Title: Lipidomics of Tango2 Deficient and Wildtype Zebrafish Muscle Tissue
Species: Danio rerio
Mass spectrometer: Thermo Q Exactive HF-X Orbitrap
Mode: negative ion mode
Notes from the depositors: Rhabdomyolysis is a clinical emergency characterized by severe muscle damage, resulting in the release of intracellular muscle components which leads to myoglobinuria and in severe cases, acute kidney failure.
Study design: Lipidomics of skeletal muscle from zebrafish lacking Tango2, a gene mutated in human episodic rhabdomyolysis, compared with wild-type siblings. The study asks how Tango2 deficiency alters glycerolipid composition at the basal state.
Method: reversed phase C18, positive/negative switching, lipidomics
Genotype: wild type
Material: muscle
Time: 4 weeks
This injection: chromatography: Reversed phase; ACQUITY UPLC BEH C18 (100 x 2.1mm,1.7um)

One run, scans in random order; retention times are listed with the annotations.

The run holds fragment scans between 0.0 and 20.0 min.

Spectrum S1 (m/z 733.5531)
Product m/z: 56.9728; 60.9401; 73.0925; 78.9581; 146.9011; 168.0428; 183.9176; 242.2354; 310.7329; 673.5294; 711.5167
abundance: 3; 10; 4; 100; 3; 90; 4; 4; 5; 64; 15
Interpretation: SM 33:1;O2, C38H77N2O6P, [M+HCOO]-; sphingomyelin by its class-specific fragments. Retention 9.3 min.
Peaks: 168.0428 C8H8O4-•

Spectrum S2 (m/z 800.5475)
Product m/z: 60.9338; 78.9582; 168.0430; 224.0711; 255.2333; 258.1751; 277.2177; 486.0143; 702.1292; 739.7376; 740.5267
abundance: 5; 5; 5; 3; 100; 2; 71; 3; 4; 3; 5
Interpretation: Head-group and chain ions give phosphatidylcholine: PC 16:0_18:3, C42H78NO8P, [M+HCOO]-. Double-bond positions are not determined. Retention 9.4 min.
Peaks: 168.0430 C4H11NO4P-; 255.2333 C16H31O2-; 277.2177 C18H29O2-; 740.5267 C41H75NO8P- loss of C2H4O2

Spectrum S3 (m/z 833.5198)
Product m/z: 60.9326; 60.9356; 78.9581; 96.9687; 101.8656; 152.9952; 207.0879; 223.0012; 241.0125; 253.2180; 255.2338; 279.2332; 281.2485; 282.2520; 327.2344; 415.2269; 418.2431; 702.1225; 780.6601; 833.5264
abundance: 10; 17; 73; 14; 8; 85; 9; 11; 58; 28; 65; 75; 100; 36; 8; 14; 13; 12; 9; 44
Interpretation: Level 3: PI 34:2 | C43H79O13P | [M-H]-. Only the total of carbons and double bonds is known. Retention 9.3 min.
Peaks: 207.0879 C8H15O6-; 241.0125 C6H10O8P-; 253.2180 C16H29O2-; 255.2338 C16H31O2-; 279.2332 C18H31O2-; 327.2344 C22H31O2-; 415.2269 C21H36O6P-; 833.5264 C43H78O13P- precursor

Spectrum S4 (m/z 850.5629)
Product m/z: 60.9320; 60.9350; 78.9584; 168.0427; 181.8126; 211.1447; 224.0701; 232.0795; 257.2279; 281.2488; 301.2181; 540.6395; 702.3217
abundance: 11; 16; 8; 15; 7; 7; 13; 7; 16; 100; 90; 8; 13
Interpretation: Ion C47H81NO10P-, likely [M+HCOO]- of C46H80NO8P; structure open. Class: Glycerophospholipids. Retention 9.3 min.
Peaks: 168.0427 C8H8O4-•; 224.0701 C7H15NO5P-; 257.2279 C19H29-; 281.2488 C18H33O2-; 301.2181 C20H29O2-

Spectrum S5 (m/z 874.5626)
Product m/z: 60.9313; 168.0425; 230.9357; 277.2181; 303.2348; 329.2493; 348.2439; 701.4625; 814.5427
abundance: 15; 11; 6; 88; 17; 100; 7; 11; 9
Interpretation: Level 3: PC 18:3_22:5 | C48H80NO8P | [M+HCOO]-. Retention 8.5 min.
Peaks: 277.2181 C18H29O2-; 303.2348 C20H31O2-; 329.2493 C22H33O2-; 814.5427 C47H77NO8P- loss of C2H4O2

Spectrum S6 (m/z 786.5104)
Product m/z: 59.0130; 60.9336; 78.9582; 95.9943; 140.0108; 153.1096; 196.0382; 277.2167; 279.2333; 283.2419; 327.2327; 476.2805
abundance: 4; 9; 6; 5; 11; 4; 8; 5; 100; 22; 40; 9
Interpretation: phosphatidylethanolamine; PE 18:2_22:6; C45H74NO8P; [M-H]-. Retention 9.2 min.
Peaks: 196.0382 C5H11NO5P-; 279.2333 C18H31O2-; 327.2327 C15H36O5P-; 476.2805 C23H43NO7P-

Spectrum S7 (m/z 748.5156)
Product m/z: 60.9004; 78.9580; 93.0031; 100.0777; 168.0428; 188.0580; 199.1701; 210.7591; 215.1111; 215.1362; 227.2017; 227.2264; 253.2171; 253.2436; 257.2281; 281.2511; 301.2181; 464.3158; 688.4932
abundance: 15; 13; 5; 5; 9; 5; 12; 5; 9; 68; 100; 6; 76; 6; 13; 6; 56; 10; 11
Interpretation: Level 3: PC 14:0_16:1 | C38H74NO8P | [M+HCOO]-. Retention 8.9 min.
Peaks: 100.0777 C5H10NO-; 188.0580 C7H10NO5-; 227.2017 C14H27O2-; 257.2281 C19H29-; 301.2181 C20H29O2-; 464.3158 C23H47NO6P-; 688.4932 C37H71NO8P- loss of C2H4O2

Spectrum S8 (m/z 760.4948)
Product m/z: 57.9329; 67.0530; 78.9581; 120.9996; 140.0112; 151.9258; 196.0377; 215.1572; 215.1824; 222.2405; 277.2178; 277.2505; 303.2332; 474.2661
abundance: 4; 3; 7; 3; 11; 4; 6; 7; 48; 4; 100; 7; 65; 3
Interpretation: PE 18:3_20:4, C43H72NO8P, [M-H]-; phosphatidylethanolamine by its class-specific fragments. Retention 8.5 min.
Peaks: 140.0112 C6H4O4-•; 215.1824 C16H23-; 277.2178 C18H29O2-

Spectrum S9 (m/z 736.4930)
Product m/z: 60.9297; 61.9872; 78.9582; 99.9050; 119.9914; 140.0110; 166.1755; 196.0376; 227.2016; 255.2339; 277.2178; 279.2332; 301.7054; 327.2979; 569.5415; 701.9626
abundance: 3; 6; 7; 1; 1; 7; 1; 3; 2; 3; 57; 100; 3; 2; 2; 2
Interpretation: Head-group and chain ions give phosphatidylethanolamine: PE 18:2_18:3, C41H72NO8P, [M-H]-. Retention 8.9 min.
Peaks: 277.2178 C18H29O2-; 279.2332 C18H31O2-

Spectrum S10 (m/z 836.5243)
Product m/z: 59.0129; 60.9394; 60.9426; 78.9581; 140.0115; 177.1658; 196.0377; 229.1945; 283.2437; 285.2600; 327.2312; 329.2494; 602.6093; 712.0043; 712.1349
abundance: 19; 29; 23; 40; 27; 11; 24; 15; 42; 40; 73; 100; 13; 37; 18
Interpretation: Ion C49H75NO8P-, likely [M-H]- of C49H76NO8P; structure open. Class: Glycerophospholipids. Retention 9.2 min.
Peaks: 140.0115 C2H7NO4P-; 177.1658 C13H21-; 196.0377 C9H8O5-•; 283.2437 C21H31-; 285.2600 C21H33-; 327.2312 C15H36O5P-; 329.2494 C22H33O2-

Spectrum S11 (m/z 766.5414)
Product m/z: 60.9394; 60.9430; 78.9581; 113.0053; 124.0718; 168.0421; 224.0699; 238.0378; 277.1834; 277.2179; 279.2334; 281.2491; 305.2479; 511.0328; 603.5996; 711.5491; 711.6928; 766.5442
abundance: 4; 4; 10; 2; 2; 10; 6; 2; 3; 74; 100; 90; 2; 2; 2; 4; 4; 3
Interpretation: Ion C43H77NO8P-, likely [M-H]- of C43H78NO8P; structure open. Class: Glycerophospholipids. Retention 9.4 min.
Possible structures (probability): CCCCCC=CCC=CCCCCCCCC(=O)OCC(COP(=O)(O)OCCN(C)C)OC(=O)CCCCCCCC=CCC=CCCCCC as [M-H]-: 30%; CCCCCC=CCC=CCCCCCCCC(=O)OCC(OC(=O)CCCCCCCC=CCC=CCCCCC)OP(=O)(O)OCC[N+](C)(C)C as [M-H]-: 14%; not listed: 56%
Peaks: 224.0699 C7H15NO5P-; 277.2179 C18H29O2-; 279.2334 C18H31O2-; 281.2491 C18H33O2-; 766.5442 C43H77NO8P- precursor

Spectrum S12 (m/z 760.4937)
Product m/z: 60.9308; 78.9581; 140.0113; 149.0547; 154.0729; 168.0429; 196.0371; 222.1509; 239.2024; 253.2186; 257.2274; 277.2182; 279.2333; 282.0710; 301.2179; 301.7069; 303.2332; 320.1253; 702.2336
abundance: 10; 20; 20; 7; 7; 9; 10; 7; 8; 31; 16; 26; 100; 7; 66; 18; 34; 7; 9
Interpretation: phosphatidylethanolamine; PE 38:7; C43H72NO8P; [M-H]-. Only the total of carbons and double bonds is known. Retention 8.9 min.
Peaks: 140.0113 C6H4O4-•; 154.0729 C4H12NO5-; 168.0429 C4H11NO4P-; 222.1509 C13H20NO2-; 239.2024 C15H27O2-; 253.2186 C16H29O2-; 277.2182 C18H29O2-; 279.2333 C18H31O2-; 301.2179 C20H29O2-

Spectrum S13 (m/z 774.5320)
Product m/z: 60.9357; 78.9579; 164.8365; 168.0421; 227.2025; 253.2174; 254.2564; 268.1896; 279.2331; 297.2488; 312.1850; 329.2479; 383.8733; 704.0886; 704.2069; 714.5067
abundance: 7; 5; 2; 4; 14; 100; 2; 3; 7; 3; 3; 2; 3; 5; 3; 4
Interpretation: Fragments are those of a phosphatidylcholine. Mass fits PC 16:1_16:1, C40H76NO8P, as [M+HCOO]-. Retention 9.0 min.
Peaks: 227.2025 C14H27O2-

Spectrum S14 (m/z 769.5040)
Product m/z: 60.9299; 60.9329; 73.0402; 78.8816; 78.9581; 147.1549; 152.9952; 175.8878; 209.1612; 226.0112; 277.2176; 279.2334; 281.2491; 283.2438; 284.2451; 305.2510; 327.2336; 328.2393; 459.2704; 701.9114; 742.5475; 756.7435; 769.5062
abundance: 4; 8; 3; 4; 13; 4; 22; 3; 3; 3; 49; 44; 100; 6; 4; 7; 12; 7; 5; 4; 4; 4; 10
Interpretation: phosphatidylglycerol (or its isomer BMP); PG 36:4; C42H75O10P; [M-H]-. Retention 8.9 min.
Peaks: 277.2176 C18H29O2-; 279.2334 C18H31O2-; 281.2491 C18H33O2-; 283.2438 C21H31-; 305.2510 C20H33O2-; 327.2336 C22H31O2-; 769.5062 C42H74O10P- precursor

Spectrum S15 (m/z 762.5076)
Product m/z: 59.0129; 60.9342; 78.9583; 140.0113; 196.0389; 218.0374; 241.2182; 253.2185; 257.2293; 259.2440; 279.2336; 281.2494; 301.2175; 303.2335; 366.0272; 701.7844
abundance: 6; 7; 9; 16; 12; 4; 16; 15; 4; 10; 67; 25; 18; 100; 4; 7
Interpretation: [M-H]- of PE 18:2_20:4, C43H74NO8P (rule-based lipid annotation). Retention 9.4 min.
Peaks: 140.0113 C6H4O4-•; 196.0389 C5H11NO5P-; 241.2182 C15H29O2-; 253.2185 C16H29O2-; 259.2440 C19H31-; 279.2336 C18H31O2-; 281.2494 C18H33O2-; 303.2335 C20H31O2-

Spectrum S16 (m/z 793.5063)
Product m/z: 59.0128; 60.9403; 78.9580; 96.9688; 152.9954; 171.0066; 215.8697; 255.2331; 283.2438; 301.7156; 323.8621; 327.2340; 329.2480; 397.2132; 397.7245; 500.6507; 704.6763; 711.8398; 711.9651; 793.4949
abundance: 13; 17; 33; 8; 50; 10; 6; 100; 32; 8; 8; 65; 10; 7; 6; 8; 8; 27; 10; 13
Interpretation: phosphatidylglycerol (or its isomer BMP); PG 16:0_22:6; C44H75O10P; [M-H]-. Retention 9.1 min.
Peaks: 171.0066 C3H8O6P-; 255.2331 C16H31O2-; 283.2438 C21H31-; 327.2340 C22H31O2-

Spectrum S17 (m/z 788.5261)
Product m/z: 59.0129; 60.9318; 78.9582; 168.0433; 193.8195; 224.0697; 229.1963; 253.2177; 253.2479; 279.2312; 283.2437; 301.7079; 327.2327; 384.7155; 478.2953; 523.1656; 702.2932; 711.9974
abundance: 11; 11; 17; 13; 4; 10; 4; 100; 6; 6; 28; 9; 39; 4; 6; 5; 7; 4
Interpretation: Ion C45H75NO8P-, likely [M-H]- of C45H76NO8P; structure open. Class: Glycerophospholipids. Retention 8.8 min.
Possible structures for C45H76NO8P [M-H]- (probability): CCC=CCC=CCC=CCC=CCC=CCC=CCCC(=O)OC(COC(=O)CCCCCCCC=CCCCCCC)COP(=O)(O)OCCN(C)C: 25%; CCC=CCC=CCC=CCC=CCC=CCC=CCCC(=O)OCC(COP(=O)(O)OCCN(C)C)OC(=O)CCCCCCCC=CCCCCCC: 20%; not listed: 55%
Peaks: 168.0433 C4H11NO4P-; 224.0697 C7H15NO5P-; 253.2177 C16H29O2-; 283.2437 C21H31-; 327.2327 C15H36O5P-; 478.2953 C23H45NO7P-

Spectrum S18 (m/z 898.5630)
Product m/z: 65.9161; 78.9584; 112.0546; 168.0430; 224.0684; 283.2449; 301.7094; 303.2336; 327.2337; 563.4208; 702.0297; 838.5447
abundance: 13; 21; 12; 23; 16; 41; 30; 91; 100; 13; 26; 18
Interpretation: [M+HCOO]- of PC 20:4_22:6, C50H80NO8P (rule-based lipid annotation). Retention 8.5 min.
Peaks: 168.0430 C4H11NO4P-; 283.2449 C21H31-; 303.2336 C20H31O2-; 327.2337 C22H31O2-; 838.5447 C49H77NO8P- loss of C2H4O2
